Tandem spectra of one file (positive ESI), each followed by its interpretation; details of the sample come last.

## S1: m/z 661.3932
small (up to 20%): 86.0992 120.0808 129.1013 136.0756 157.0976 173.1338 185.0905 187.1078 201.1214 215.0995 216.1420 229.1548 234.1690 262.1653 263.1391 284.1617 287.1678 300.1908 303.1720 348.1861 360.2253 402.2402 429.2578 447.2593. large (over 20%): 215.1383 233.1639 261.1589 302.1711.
C33H53N6O8+; most likely C33H52N6O8 as [M+H]+. No structure assigned. (p = 0.96). Retention time: 238 s.
Peak assignments: m/z 120.0808 C8H10N+ | m/z 157.0976 C7H13N2O2+ | m/z 185.0905 C6H11N5O2+• | m/z 187.1078 C8H15N2O3+ | m/z 215.1383 C10H19N2O3+ | m/z 229.1548 C11H21N2O3+ | m/z 233.1639 C14H21N2O+ | m/z 261.1589 C15H21N2O2+ | m/z 300.1908 C14H26N3O4+ | m/z 302.1711 C13H24N3O5+ | m/z 348.1861 C13H26N5O6+ | m/z 447.2593 C23H35N4O5+
Candidates for C33H52N6O8 [M+H]+, with the chance of each: CC(C)CC(NC(=O)C(N)Cc1ccccc1)C(=O)NC(C(=O)NC(CO)C(=O)N1CCCC1C(=O)NC(C(=O)O)C(C)C)C(C)C (in silico) 9% | CCC(C)C(NC(=O)C(N)Cc1ccccc1)C(=O)NC(C(=O)NC(CO)C(=O)N1CCCC1C(=O)NC(C(=O)O)C(C)C)C(C)C (in silico) 5% | something else 86%

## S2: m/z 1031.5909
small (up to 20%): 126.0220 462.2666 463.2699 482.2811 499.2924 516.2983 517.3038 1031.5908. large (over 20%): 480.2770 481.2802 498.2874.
Composition C52H91N2O14S2+; not identified further. Class: Steroids and steroid derivatives. (p = 1.00). Retention time: 254 s.
Peak assignments: m/z 462.2666 C26H40NO4S+ | m/z 1031.5908 C52H91N2O14S2+ precursor
Candidates for C26H45NO7S [2M+H]+, with the chance of each: taurohyocholic acid, CC(CCC(=O)NCCS(=O)(=O)O)C1CCC2C3C(O)C(O)C4CC(O)CCC4(C)C3CCC12C 30% | something else 70%

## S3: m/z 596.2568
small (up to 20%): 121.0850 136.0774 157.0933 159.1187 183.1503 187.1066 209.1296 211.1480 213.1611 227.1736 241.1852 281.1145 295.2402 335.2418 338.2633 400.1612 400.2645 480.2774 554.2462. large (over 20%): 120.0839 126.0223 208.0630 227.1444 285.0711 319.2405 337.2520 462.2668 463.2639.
Composition C26H46NO10S2+; not identified further. Class: Steroids and steroid derivatives. (p = 0.92). Retention time: 258 s.
Peak assignments: m/z 120.0839 C5H14NS+ | m/z 126.0223 C2H8NO3S+ | m/z 208.0630 C7H14NO4S+ | m/z 211.1480 C16H19+ | m/z 319.2405 C24H31+ | m/z 337.2520 C24H33O+ | m/z 554.2462 C24H44NO9S2+ (loss of C2H2O)
Candidates for C26H45NO10S2 [M+H]+, with the chance of each: 3-Sulfocholyltaurine, CC(CCC(=O)NCCS(=O)(=O)O)C1CCC2C3C(O)CC4CC(OS(=O)(=O)O)CCC4(C)C3CC(O)C12C 9% | CC(CCC(=O)NCCS(=O)(=O)O)C1CCC2C3C(OS(=O)(=O)O)CC4CC(O)CCC4(C)C3CC(O)C12C 3% | something else 88%

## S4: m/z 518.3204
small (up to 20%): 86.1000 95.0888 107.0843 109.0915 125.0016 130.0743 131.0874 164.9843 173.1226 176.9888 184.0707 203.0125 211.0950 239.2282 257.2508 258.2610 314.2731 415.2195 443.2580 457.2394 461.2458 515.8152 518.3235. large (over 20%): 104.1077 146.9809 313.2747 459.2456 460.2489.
C24H50NO7P, [M+Na]+: LPC 16:0 or an isomer (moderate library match). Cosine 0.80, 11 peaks. Retention time: 399 s.
Peak assignments: m/z 104.1077 C5H14NO+ | m/z 146.9809 C2H5NaO4P+ | m/z 313.2747 C19H37O3+ | m/z 459.2456 C21H41NaO7P+ (loss of C3H9N) | m/z 518.3235 C24H50NNaO7P+ precursor

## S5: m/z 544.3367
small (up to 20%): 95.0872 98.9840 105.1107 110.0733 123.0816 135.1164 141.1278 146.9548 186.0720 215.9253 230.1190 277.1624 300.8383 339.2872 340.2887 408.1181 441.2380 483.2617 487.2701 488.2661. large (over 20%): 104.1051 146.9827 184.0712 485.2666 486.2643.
C26H52NNaO7P+; most likely C26H52NO7P as [M+Na]+. No structure assigned. Class: Glycerophospholipids. (p = 0.96). Retention time: 409 s.
Peak assignments: m/z 135.1164 C10H15+ | m/z 141.1278 C9H17O+ | m/z 146.9827 C2H5NaO4P+ | m/z 339.2872 C19H40NaO3+ | m/z 441.2380 C21H39NaO6P+ (loss of C5H13NO) | m/z 485.2666 C23H43NaO7P+ (loss of C3H9N)

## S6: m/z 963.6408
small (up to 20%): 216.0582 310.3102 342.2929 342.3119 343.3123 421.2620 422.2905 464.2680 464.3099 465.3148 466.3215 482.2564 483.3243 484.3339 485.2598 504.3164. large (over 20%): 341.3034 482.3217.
Composition C46H97N2O14P2+; not identified further. (p = 0.95). Retention time: 431 s.
Peak assignments: m/z 310.3102 C20H40NO+ | m/z 341.3034 C21H41O3+ | m/z 422.2905 C24H40NO5+

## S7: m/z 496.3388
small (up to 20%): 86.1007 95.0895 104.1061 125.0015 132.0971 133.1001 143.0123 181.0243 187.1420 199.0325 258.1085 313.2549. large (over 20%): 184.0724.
LPC 16:0, C24H50NO7P, [M+H]+; lysophosphatidylcholine by its class-specific fragments. Retention time: 433 s.
Peak assignments: m/z 104.1061 C5H14NO+ | m/z 184.0724 C5H15NO4P+

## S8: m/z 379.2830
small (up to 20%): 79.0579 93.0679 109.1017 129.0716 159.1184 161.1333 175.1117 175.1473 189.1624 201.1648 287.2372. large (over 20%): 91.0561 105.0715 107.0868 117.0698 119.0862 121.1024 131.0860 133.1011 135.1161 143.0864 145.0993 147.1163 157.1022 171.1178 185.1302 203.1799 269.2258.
C23H39O4+; most likely C23H38O4 as [M+H]+. No structure assigned. (p = 0.94). Retention time: 462 s.
Peak assignments: m/z 109.1017 C8H13+ | m/z 117.0698 C9H9+ | m/z 119.0862 C9H11+ | m/z 131.0860 C10H11+ | m/z 133.1011 C10H13+ | m/z 135.1161 C10H15+ | m/z 143.0864 C11H11+ | m/z 147.1163 C11H15+ | m/z 161.1333 C12H17+ | m/z 171.1178 C13H15+ | m/z 175.1117 C12H15O+ | m/z 175.1473 C13H19+ | m/z 201.1648 C15H21+ (loss of C8H18O4) | m/z 203.1799 C15H23+ (loss of C8H16O4) | m/z 269.2258 C20H29+ (loss of C3H10O4) | m/z 287.2372 C20H31O+ (loss of C3H8O3)

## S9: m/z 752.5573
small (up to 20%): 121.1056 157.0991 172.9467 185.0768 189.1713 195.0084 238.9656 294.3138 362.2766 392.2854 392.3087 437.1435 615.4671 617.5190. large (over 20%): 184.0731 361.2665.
Formula only (level 4): ion C43H79NO7P+; adduct uncertain. Retention time: 480 s.
Peak assignments: m/z 184.0731 C5H15NO4P+ | m/z 294.3138 C20H40N+

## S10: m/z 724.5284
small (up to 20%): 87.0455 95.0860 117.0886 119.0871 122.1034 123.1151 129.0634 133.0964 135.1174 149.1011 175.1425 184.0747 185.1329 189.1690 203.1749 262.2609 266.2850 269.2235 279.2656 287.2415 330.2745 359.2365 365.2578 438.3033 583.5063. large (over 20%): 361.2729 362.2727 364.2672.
Composition C41H75NO7P+; not identified further. Class: Glycerophospholipids. (p = 1.00). Retention time: 541 s.
Peak assignments: m/z 95.0860 C7H11+ | m/z 135.1174 C10H15+ | m/z 184.0747 C12H10NO+ | m/z 185.1329 C14H17+ | m/z 266.2850 C18H36N+ | m/z 361.2729 C23H37O3+ | m/z 583.5063 C39H67O3+ (loss of C2H8NO4P)

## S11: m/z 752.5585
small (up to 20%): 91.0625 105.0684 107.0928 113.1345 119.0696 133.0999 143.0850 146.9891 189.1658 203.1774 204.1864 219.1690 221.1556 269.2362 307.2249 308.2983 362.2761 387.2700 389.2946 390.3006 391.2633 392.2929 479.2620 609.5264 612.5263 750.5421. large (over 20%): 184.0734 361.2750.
Ion formula probably C43H79NO7P+. Class: Glycerophospholipids. (p = 0.80). Retention time: 544 s.
Peak assignments: m/z 119.0696 C5H11O3+ | m/z 143.0850 C11H11+ | m/z 184.0734 C5H15NO4P+ | m/z 361.2750 C23H37O3+ | m/z 387.2700 C28H35O+ | m/z 390.3006 C24H40NO3+ | m/z 391.2633 C27H35O2+ | m/z 609.5264 C41H69O3+ (loss of C2H10NO4P)

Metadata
Source: Mus musculus
Mass spectrometer: maXis
Preparation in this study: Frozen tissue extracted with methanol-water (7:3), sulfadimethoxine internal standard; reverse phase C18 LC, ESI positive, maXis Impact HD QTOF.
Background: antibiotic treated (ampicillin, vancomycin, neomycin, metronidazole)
Treatment: gavage of Glycocholic acid
Health: healthy
Extract: methanol-water (7:3)
Material: caecum
Method: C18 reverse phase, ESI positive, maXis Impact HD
Study: Antibiotic Mice All Tissue
Tags: Antibiotics, Bile Acids, Mice tissue
